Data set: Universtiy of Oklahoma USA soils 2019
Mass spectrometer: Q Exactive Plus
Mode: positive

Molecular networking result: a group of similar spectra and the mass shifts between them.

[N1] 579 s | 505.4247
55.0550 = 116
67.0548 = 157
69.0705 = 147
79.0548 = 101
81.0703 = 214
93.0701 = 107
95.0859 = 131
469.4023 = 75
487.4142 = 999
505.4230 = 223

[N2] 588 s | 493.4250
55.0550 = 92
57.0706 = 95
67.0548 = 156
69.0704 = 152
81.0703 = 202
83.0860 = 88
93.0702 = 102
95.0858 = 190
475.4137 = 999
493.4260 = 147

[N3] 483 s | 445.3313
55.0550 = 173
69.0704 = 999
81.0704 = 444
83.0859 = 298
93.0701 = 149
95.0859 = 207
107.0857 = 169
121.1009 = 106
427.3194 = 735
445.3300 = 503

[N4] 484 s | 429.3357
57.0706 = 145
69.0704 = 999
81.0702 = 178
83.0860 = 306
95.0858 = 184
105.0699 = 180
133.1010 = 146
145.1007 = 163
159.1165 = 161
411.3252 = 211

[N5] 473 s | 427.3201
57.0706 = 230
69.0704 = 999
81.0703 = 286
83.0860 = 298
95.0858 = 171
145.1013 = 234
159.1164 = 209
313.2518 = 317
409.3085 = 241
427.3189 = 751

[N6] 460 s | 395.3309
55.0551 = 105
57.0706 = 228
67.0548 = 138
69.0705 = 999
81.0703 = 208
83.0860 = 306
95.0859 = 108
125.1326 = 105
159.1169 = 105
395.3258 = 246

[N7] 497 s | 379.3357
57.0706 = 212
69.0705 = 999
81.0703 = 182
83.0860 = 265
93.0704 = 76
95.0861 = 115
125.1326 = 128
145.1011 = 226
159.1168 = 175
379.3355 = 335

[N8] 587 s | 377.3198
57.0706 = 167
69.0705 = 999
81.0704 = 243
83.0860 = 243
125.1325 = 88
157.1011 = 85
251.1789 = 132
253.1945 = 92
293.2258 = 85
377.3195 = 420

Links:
N3 = N4 +O (15.9956)
N4 = N6 +H2O2 (34.0049)
N4 = N5 +H2 (2.0157)
N4 = N7 +H2O3 (50.0000)
N1 = N3 +C4H12 (60.0934)
N6 = N8 +H2O (18.0111)
N1 = N2 +C (11.9998)

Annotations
N4: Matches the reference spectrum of Ergosterol peroxide. Formula C28H44O3, ion [M+H]+, structure CC(C)C(C)C=CC(C)C1CCC2C1(C)CCC1C23C=CC2(CC(O)CCC12C)OO3.
N3: Composition C28H45O4+; not identified further.
N6: C28H43O+; most likely C28H42O as [M+H]+. No structure assigned.
N5: Composition C28H43O3+; not identified further.
N7: Composition C28H43+; not identified further. Class: Steroids and steroid derivatives.
N1: Ion formula probably C32H57O4+.
N8: Composition C28H41+; not identified further. Class: Steroids and steroid derivatives.
N2: Ion formula probably C31H57O4+.
